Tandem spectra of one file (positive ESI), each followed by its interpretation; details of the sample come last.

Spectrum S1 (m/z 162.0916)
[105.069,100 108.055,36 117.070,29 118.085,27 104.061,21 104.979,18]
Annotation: The ion is C10H12NO+. Retention time: 8.7 min.
Peak formulas, by exact mass: 117.070 = C9H9+ (CH3NO lost); 105.069 = C8H9+ (C2H3NO lost)

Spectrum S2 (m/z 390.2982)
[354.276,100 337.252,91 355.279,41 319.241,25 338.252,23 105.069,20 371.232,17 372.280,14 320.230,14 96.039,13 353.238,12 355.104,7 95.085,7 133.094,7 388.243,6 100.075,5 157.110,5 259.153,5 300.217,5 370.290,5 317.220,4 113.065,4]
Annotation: The ion is C24H40NO3+. Class: Steroids and steroid derivatives. Retention time: 14.5 min.
Peak formulas, by exact mass: 354.276 = C24H36NO+ (2 H2O lost); 337.252 = C24H33O+ (2 H2O + NH3 lost); 319.241 = C24H31+ (H9NO3 lost); 105.069 = C8H9+; 100.075 = C5H10NO+; 95.085 = C7H11+
Ranked candidates: CC(CCC(N)=O)C1CCC2C3C(O)CC4CC(O)CCC4(C)C3CC(O)C12C as [M+H-H2O]+, p=23%; CC(CCC(N)=O)C1CCC2C3C(=O)CC4CC(O)CCC4(C)C3CCC12C as [M+H]+, p=13%; CC(CCC(N)=O)C1CCC2C3C=CC4CC(O)CCC4(C)C3CC(O)C12C as [M+H]+ (in silico), p=4%; not listed, p=60%

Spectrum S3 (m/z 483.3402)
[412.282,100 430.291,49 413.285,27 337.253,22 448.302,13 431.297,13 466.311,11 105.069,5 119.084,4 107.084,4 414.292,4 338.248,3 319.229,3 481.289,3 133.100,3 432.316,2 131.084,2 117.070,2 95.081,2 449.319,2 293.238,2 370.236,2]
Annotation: [M+NH4]+ of C26H43NO6: glycocholic acid, CC(CCC(=O)NCC(=O)O)C1CCC2C3C(O)CC4CC(O)CCC4(C)C3CC(O)C12C, or an isomer much like it. Class: Steroids and steroid derivatives. Retention time: 14.4 min.
Peak formulas, by exact mass: 466.311 = C26H44NO6+ (NH3 lost); 448.302 = C26H42NO5+ (H2O + NH3 lost); 430.291 = C26H40NO4+ (2 H2O + NH3 lost); 412.282 = C26H38NO3+ (H9NO3 lost); 337.253 = C24H33O+ (C2H14N2O5 lost); 119.084 = C9H11+; 105.069 = C8H9+
Ranked candidates for C26H43NO6 [M+NH4]+: glycocholic acid, CC(CCC(=O)NCC(=O)O)C1CCC2C3C(O)CC4CC(O)CCC4(C)C3CC(O)C12C, p=35%; CC(CCC(=O)NCC(=O)O)C1CCC2C3(O)CCC4CC(O)CCC4(C)C3CC(O)C12C, p=15%; glycohyocholic acid, CC(CCC(=O)NCC(=O)O)C1CCC2C3C(O)C(O)C4CC(O)CCC4(C)C3CCC12C, p=13%; CC(CCC(=O)NCC(=O)O)C1CCC2C3CC(O)C4CC(O)CCC4(C)C3CC(O)C12C, p=12%; not listed, p=25%

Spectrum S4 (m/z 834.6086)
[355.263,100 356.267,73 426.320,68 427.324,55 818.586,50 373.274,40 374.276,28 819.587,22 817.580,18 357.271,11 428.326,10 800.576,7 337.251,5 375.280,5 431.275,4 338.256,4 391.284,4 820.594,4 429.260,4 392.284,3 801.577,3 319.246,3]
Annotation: The ion is C48H84NO10+. Retention time: 16.4 min.
Peak formulas, by exact mass: 817.580 = C48H81O10+ (NH3 lost); 426.320 = C24H44NO5+; 391.284 = C24H39O4+; 373.274 = C24H37O3+; 355.263 = C24H35O2+; 338.256 = C16H36NO6+; 337.251 = C24H33O+

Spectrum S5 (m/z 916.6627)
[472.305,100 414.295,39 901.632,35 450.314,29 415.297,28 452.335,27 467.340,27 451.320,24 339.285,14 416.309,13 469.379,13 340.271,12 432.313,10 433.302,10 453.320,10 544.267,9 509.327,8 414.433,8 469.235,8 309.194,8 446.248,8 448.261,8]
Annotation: The ion is C52H90N3O10+. Another ion of the same compound would help confirm this. Retention time: 16.9 min.
Peak formulas, by exact mass: 433.302 = C25H41N2O4+; 414.433 = C26H56NO2+; 340.271 = C22H34N3+; 339.285 = C21H39O3+; 309.194 = C20H25N2O+

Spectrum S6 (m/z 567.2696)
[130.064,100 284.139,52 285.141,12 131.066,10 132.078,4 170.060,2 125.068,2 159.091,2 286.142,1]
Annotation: The ion is C32H35N6O4+. Class: Carboxylic acids and derivatives. Retention time: 9.3 min.
Peak formulas, by exact mass: 130.064 = C9H8N+

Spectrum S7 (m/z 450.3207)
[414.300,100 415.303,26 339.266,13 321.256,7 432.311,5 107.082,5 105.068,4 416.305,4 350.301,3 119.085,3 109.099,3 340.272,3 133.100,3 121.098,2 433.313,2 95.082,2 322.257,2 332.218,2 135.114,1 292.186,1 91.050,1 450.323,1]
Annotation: The ion is C26H44NO5+. Class: Steroids and steroid derivatives. Retention time: 16.8 min.
Peak formulas, by exact mass: 450.323 = precursor; 432.311 = C26H42NO4+ (H2O lost); 414.300 = C26H40NO3+ (2 H2O lost); 339.266 = C24H35O+ (C2H9NO4 lost); 321.256 = C24H33+ (C2H11NO5 lost); 105.068 = C8H9+

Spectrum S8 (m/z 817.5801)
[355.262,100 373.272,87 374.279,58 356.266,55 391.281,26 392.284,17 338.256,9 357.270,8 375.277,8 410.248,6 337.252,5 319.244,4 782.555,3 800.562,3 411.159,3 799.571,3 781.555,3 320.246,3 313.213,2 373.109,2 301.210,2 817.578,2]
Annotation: Tentative composition C48H81O10+. Retention time: 13.5 min.
Peak formulas, by exact mass: 817.578 = precursor; 391.281 = C24H39O4+; 373.272 = C24H37O3+; 355.262 = C24H35O2+; 337.252 = C24H33O+
Ranked candidates for C24H40O5 [2M+H]+: cholic acid, CC(CCC(=O)O)C1CCC2C3C(O)CC4CC(O)CCC4(C)C3CC(O)C12C, p=30%; not listed, p=70%

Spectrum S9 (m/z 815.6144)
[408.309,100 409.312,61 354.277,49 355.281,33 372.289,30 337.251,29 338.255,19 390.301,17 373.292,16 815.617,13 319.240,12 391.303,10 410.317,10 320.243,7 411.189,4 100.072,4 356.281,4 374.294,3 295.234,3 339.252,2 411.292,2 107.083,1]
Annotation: The ion is C48H83N2O8+. Retention time: 14.4 min.
Peak formulas, by exact mass: 815.617 = precursor; 408.309 = C24H42NO4+; 391.303 = C21H43O6+; 373.292 = C21H41O5+; 372.289 = C24H38NO2+; 355.281 = C21H39O4+; 354.277 = C24H36NO+; 320.243 = C16H34NO5+

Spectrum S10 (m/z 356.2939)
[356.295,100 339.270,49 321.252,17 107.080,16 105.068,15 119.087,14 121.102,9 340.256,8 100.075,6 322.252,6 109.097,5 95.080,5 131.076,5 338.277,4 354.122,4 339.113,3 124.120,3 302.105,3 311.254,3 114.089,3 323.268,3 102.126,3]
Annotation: The ion is C24H38NO+. Another ion of the same compound would help confirm this. Retention time: 17.6 min.
Peak formulas, by exact mass: 356.295 = precursor; 339.270 = C24H35O+ (NH3 lost); 322.252 = C23H32N+ (CH6O lost); 121.102 = C9H13+; 105.068 = C8H9+; 102.126 = C6H16N+; 100.075 = C5H10NO+

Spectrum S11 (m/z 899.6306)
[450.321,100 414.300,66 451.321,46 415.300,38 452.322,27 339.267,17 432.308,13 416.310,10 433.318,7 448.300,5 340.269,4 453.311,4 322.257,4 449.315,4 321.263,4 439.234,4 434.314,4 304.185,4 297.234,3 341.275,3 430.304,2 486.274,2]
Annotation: The ion is C52H87N2O10+. Class: Steroids and steroid derivatives. Retention time: 17.4 min.
Peak formulas, by exact mass: 452.322 = C22H46NO8+; 450.321 = C26H44NO5+; 432.308 = C26H42NO4+; 414.300 = C26H40NO3+; 339.267 = C24H35O+; 322.257 = C16H36NO5+; 321.263 = C17H37O5+

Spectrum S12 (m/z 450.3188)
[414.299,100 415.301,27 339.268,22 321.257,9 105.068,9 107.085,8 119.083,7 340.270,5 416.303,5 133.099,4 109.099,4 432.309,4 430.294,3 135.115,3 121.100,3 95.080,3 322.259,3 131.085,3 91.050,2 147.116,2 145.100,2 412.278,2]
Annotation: The ion is C26H44NO5+. Class: Steroids and steroid derivatives. Retention time: 17.4 min.
Peak formulas, by exact mass: 414.299 = C26H40NO3+ (2 H2O lost); 339.268 = C24H35O+ (C2H9NO4 lost); 321.257 = C24H33+ (C2H11NO5 lost); 133.099 = C10H13+; 119.083 = C9H11+; 107.085 = C8H11+; 105.068 = C8H9+

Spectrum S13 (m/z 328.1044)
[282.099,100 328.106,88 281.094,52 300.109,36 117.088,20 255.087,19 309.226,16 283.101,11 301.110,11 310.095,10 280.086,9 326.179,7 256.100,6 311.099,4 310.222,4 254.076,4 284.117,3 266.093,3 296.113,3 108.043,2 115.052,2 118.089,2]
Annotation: C20H14N3O2+; most likely C20H13N3O2 as [M+H]+. No structure assigned. Retention time: 11.0 min.
Peak formulas, by exact mass: 328.106 = precursor; 310.095 = C20H12N3O+ (H2O lost); 300.109 = C19H14N3O+ (CO lost); 282.099 = C19H12N3+ (CH2O2 lost); 280.086 = C19H10N3+ (CH4O2 lost)
Ranked candidates for C20H13N3O2 [M+H]+: 1-(1H-indol-3-yl)-9H-pyrido[3,4-b]indole-3-carboxylic acid, O=C(O)c1cc2c([nH]c3ccccc32)c(-c2c[nH]c3ccccc23)n1, p=45%; Bisindolylmaleimide, O=C1N=C(O)C(c2c[nH]c3ccccc23)=C1c1c[nH]c2ccccc12, p=7%; 5,8-diphenylpyrido[3,4-d]pyridazine-7-carboxylic acid, O=C(O)c1nc(-c2ccccc2)c2cnncc2c1-c1ccccc1, p=5%; O=C1NC(O)c2c1c1c3ccccc3[nH]c1c1[nH]c3ccccc3c21, p=3%; not listed, p=40%

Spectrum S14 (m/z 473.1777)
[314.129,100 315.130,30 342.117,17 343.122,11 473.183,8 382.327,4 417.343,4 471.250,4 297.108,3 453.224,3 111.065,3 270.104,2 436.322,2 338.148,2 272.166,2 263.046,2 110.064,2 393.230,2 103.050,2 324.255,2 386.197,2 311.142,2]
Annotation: C26H25N4O5+; most likely C26H24N4O5 as [M+H]+. No structure assigned. Class: Carboxylic acids and derivatives. Retention time: 16.4 min.
Peak formulas, by exact mass: 473.183 = precursor; 343.122 = C25H15N2+ (CH10N2O5 lost); 314.129 = C20H16N3O+ (C6H9NO4 lost)

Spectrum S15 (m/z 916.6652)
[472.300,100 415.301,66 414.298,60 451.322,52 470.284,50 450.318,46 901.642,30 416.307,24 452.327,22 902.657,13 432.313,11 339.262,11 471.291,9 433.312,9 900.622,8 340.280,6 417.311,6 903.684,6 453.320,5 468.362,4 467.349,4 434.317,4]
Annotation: The ion is C52H90N3O10+. Another ion of the same compound would help confirm this. Retention time: 17.3 min.
Peak formulas, by exact mass: 900.622 = C51H86N3O10+ (CH4 lost); 340.280 = C20H38NO3+; 339.262 = C19H35N2O3+

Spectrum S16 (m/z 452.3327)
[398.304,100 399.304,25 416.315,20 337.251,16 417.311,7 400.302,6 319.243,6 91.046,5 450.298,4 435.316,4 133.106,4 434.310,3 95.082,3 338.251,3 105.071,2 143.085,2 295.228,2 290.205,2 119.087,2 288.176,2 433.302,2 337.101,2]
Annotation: C26H46NO5+; most likely C26H45NO5 as [M+H]+. No structure assigned. Class: Steroids and steroid derivatives. Retention time: 13.9 min.
Peak formulas, by exact mass: 416.315 = C26H42NO3+ (2 H2O lost); 400.302 = C22H42NO5+ (C4H4 lost); 398.304 = C26H40NO2+ (3 H2O lost); 337.251 = C24H33O+ (C2H13NO4 lost)

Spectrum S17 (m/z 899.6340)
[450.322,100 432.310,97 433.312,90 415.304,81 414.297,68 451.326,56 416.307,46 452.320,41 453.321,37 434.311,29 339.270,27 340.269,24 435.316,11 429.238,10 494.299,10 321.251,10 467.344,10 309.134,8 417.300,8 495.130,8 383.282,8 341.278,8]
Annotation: The ion is C52H87N2O10+. Class: Steroids and steroid derivatives. Retention time: 16.8 min.
Peak formulas, by exact mass: 452.320 = C22H46NO8+; 450.322 = C26H44NO5+; 434.311 = C22H44NO7+; 432.310 = C26H42NO4+; 417.300 = C26H41O4+; 415.304 = C23H43O6+; 414.297 = C26H40NO3+; 341.278 = C19H37N2O3+; 339.270 = C24H35O+; 321.251 = C19H33N2O2+

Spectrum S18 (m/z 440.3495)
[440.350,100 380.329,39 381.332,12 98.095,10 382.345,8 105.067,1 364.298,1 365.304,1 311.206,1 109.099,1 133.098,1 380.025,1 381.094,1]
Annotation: C29H46NO2+; most likely C29H45NO2 as [M+H]+. No structure assigned. Retention time: 16.7 min.
Peak formulas, by exact mass: 440.350 = precursor; 382.345 = C27H44N+ (C2H2O2 lost); 380.329 = C27H42N+ (C2H4O2 lost); 98.095 = C6H12N+
Ranked candidates for C29H45NO2 [M+H]+: CC(=O)OC1CCC2(C)C(=CCC3C2CCC2(C)C3CC3C2C(C)C2CCC(C)CN23)C1, p=10%; CC(=O)OC1CC2C3CC=C4CC=CCC4(C)C3CCC2(C)C1C(C)C1CCC(C)CN1 (in silico), p=3%; not listed, p=87%

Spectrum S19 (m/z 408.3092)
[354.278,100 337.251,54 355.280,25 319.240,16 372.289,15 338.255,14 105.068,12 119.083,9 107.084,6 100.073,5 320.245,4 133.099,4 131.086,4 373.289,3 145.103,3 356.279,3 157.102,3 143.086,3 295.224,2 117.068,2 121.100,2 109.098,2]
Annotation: The ion is C24H42NO4+. Class: Steroids and steroid derivatives. Retention time: 14.4 min.
Peak formulas, by exact mass: 372.289 = C24H38NO2+ (2 H2O lost); 354.278 = C24H36NO+ (3 H2O lost); 337.251 = C24H33O+ (H9NO3 lost); 319.240 = C24H31+ (H11NO4 lost); 119.083 = C9H11+; 107.084 = C8H11+; 105.068 = C8H9+

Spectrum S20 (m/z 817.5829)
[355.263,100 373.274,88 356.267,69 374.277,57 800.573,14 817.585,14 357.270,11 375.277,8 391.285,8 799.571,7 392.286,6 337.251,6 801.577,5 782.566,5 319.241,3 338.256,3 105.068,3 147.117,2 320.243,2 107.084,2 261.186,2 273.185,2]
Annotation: The ion is C48H81O10+. Class: Steroids and steroid derivatives. Retention time: 16.5 min.
Peak formulas, by exact mass: 817.585 = precursor; 799.571 = C48H79O9+ (H2O lost); 391.285 = C24H39O4+; 373.274 = C24H37O3+; 355.263 = C24H35O2+; 337.251 = C24H33O+

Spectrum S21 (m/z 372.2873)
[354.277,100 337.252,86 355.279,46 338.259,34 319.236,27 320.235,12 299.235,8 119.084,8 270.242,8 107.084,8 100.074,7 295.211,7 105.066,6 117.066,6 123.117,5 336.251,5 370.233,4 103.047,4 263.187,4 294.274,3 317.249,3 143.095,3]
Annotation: The ion is C24H38NO2+. Class: Steroids and steroid derivatives. Retention time: 14.4 min.
Peak formulas, by exact mass: 354.277 = C24H36NO+ (H2O lost); 337.252 = C24H33O+ (H2O + NH3 lost); 320.235 = C23H30N+ (CH8O2 lost); 299.235 = C21H31O+ (C3H7NO lost); 270.242 = C16H32NO2+ (C8H6 lost); 123.117 = C9H15+; 119.084 = C9H11+; 107.084 = C8H11+; 100.074 = C5H10NO+

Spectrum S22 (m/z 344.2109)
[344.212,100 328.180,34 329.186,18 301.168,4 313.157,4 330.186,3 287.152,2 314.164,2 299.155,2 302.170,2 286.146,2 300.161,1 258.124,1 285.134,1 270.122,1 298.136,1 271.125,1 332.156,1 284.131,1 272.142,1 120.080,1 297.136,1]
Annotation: The ion is C23H26N3+. Retention time: 14.6 min.
Peak formulas, by exact mass: 344.212 = precursor; 328.180 = C22H22N3+ (CH4 lost); 314.164 = C21H20N3+ (C2H6 lost); 301.168 = C21H21N2+ (C2H5N lost); 299.155 = C21H19N2+ (C2H7N lost); 287.152 = C20H19N2+ (C3H7N lost); 258.124 = C19H16N+ (C4H10N2 lost)
Ranked candidates: Methyl violet 2B free base, CN(C)c1ccc(C(=C2C=CC(=N)C=C2)c2ccc(N(C)C)cc2)cc1 as [M+H]+, p=30%; CNc1ccc(C(=C2C=CC(=[N+](C)C)C=C2)c2ccc(NC)cc2)cc1 as [M]+ (in silico), p=8%; not listed, p=62%

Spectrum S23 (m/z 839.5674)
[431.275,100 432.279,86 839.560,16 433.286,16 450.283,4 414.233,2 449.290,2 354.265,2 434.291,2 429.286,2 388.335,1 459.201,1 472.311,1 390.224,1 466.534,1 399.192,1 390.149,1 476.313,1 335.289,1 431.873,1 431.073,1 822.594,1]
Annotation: The ion is C48H80NaO10+. Retention time: 16.6 min.

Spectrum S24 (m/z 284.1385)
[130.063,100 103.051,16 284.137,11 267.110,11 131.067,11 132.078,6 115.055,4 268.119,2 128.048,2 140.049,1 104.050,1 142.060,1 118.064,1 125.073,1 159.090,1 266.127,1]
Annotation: Level 2: cyclo(L-Trp-L-Pro) | C16H17N3O2 | [M+H]+ | O=C1NC(Cc2c[nH]c3ccccc23)C(=O)N2CCCC12. Compound class: Carboxylic acids and derivatives. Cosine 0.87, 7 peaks. Retention time: 9.3 min.
Peak formulas, by exact mass: 284.137 = precursor; 159.090 = C10H11N2+ tryptophan immonium; 142.060 = C5H8N3O2+ (C11H10 lost); 132.078 = C4H10N3O2+ (C12H8 lost); 130.063 = C9H8N+ indolylmethyl (quinolinium); 103.051 = C3H7N2O2+ (C13H11N lost)

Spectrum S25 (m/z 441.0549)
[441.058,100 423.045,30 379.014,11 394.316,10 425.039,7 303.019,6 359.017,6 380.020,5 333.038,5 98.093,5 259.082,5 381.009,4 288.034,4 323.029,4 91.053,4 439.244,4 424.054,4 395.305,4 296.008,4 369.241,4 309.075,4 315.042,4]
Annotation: Best structure, with high confidence: Delafloxacin, Nc1nc(-n2cc(C(=O)O)c(=O)c3cc(F)c(N4CC(O)C4)c(Cl)c32)c(F)cc1F (C18H12ClF3N4O4, [M+H]+). Class: Quinolines and derivatives. Retention time: 13.7 min.
Peak formulas, by exact mass: 441.058 = precursor; 423.045 = C18H11ClF3N4O3+ (H2O lost); 380.020 = C16H9ClF2N3O4+ (C2H4FN lost); 91.053 = C7H7+
Ranked candidates for C18H12ClF3N4O4 [M+H]+: Delafloxacin, Nc1nc(-n2cc(C(=O)O)c(=O)c3cc(F)c(N4CC(O)C4)c(Cl)c32)c(F)cc1F, p=100%; not listed, p=0%

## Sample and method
Organism: Bacteria (unidentified marine isolate)
MS platform: micrOTOF-Q II
Preparation in this study: Cultures in A1 liquid medium extracted with ethyl acetate; reverse phase C18 LC-MS on micrOTOF-Q II, electrospray positive mode.
Run details: extract: ethyl acetate; method: C18 reverse phase, ESI positive, micrOTOF-Q II; medium: A1 liquid medium; material: bacterial culture extract; insecticidal activity class: C
Data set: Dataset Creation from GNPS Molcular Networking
